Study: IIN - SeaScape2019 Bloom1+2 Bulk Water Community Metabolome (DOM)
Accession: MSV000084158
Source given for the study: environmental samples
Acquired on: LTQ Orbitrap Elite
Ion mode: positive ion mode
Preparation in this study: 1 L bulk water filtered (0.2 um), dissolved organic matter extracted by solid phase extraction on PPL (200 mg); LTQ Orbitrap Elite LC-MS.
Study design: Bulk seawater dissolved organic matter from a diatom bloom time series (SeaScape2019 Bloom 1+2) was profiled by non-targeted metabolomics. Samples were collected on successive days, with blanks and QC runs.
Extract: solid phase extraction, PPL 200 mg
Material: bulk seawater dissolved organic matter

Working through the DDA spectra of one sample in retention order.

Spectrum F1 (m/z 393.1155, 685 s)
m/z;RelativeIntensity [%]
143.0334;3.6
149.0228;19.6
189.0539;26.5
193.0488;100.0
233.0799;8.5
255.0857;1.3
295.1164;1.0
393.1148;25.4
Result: Ion formula probably C19H21O9+.

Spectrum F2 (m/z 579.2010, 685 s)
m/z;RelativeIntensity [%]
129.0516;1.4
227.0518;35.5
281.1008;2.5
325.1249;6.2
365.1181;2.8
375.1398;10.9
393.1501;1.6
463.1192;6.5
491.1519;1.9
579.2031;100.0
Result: Ion C26H36NaO13+, likely [M+Na]+ of C26H36O13; structure open.

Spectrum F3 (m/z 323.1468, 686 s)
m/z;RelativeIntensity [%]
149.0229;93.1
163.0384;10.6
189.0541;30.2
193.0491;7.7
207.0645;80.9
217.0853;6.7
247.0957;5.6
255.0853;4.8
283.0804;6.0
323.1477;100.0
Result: The ion is C17H23O6+. Class: Benzene and substituted derivatives.

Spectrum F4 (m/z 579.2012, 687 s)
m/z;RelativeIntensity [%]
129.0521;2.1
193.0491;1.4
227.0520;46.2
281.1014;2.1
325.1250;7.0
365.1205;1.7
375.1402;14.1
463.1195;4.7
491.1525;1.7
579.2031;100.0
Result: Ion C26H36NaO13+, likely [M+Na]+ of C26H36O13; structure open.

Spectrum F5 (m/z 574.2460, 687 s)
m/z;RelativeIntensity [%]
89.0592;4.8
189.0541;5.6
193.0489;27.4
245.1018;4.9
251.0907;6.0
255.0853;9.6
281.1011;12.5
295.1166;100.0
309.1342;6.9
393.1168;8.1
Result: Ion C26H40NO13+, likely [M+NH4]+ of C26H36O13; structure open.

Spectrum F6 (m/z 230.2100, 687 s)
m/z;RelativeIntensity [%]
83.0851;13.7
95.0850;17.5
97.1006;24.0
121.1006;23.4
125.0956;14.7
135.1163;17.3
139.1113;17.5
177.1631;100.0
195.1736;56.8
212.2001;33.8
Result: The ion is C13H28NO2+. Class: Fatty Acyls.

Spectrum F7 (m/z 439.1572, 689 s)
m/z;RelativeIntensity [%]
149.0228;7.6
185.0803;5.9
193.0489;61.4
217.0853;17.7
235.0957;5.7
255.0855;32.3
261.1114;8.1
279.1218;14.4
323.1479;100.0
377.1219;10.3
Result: The ion is C21H27O10+. Class: Carboxylic acids and derivatives.

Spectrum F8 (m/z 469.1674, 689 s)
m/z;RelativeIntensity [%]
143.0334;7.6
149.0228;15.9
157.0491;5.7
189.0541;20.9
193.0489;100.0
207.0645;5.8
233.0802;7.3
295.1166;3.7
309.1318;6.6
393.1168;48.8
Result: The ion is C22H29O11+.

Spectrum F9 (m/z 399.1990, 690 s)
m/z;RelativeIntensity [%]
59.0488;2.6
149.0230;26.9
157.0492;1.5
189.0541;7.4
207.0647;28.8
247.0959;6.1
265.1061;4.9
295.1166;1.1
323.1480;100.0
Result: Ion C20H31O8+, likely [M+H]+ of C20H30O8; structure open. Class: Benzene and substituted derivatives.
Chance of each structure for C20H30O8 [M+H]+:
  bis[2-(2-hydroxypropoxy)propyl] benzene-1,4-dicarboxylate, CC(O)COC(C)COC(=O)c1ccc(C(=O)OCC(C)OCC(C)O)cc1 (0.31)
  CC(O)COCC(C)OC(=O)c1ccc(C(=O)OC(C)COCC(C)O)cc1 (0.12)
  bis[3-(3-hydroxypropoxy)propyl] benzene-1,4-dicarboxylate, O=C(OCCCOCCCO)c1ccc(C(=O)OCCCOCCCO)cc1 (0.04)
  none of these (0.53)

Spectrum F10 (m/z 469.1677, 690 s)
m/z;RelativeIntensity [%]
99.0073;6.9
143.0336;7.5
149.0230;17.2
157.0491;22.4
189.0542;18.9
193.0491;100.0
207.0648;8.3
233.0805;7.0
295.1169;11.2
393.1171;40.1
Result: The ion is C22H29O11+.

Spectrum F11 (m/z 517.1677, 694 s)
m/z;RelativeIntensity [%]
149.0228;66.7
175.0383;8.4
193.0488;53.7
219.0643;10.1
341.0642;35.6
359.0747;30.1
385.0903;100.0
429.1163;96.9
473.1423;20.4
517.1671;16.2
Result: The ion is C26H29O11+. Class: Carboxylic acids and derivatives.

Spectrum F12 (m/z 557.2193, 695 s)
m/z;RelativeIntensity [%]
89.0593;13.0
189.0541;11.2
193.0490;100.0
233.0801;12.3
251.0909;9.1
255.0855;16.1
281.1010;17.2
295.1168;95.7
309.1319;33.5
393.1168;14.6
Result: Ion formula probably C26H37O13+. Another ion of the same compound would help confirm this.

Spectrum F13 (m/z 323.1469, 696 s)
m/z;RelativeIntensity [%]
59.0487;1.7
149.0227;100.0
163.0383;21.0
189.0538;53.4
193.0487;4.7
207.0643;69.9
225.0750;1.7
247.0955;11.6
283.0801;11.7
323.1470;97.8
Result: The ion is C17H23O6+. Class: Benzene and substituted derivatives.

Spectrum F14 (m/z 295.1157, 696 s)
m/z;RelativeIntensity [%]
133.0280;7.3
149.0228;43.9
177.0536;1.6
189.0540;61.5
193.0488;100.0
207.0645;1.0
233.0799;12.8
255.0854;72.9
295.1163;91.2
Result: The ion is C15H19O6+. Class: Benzene and substituted derivatives.

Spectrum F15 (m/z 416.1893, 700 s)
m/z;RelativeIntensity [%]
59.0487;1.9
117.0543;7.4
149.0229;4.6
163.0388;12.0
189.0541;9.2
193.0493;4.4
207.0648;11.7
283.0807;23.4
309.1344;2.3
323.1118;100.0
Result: Ion C19H30NO9+, likely [M+NH4]+ of C19H26O9; structure open. Class: Benzene and substituted derivatives.

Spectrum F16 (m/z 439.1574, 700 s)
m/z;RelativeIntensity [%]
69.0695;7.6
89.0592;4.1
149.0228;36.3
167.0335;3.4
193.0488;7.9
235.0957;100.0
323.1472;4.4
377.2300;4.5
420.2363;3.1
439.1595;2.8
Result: Ion formula probably C21H27O10+.

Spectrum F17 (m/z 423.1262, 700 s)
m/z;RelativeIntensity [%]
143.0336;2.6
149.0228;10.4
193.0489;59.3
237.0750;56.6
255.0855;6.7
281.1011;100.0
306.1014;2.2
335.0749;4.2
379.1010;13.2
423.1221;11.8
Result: Ion formula probably C20H23O10+.

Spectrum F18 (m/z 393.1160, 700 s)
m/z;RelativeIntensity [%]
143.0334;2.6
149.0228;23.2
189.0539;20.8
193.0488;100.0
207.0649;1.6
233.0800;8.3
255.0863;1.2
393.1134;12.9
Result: Ion formula probably C19H21O9+.

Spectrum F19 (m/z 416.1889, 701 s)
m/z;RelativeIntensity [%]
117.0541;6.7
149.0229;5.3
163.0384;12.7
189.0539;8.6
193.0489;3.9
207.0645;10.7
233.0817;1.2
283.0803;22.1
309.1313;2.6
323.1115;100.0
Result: Ion C19H30NO9+, likely [M+NH4]+ of C19H26O9; structure open. Class: Benzene and substituted derivatives.

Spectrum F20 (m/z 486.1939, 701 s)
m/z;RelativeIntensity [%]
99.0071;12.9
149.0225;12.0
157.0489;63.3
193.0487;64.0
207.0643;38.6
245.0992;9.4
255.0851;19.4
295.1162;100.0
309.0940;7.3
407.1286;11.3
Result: Ion C22H32NO11+, likely [M+NH4]+ of C22H28O11; structure open.
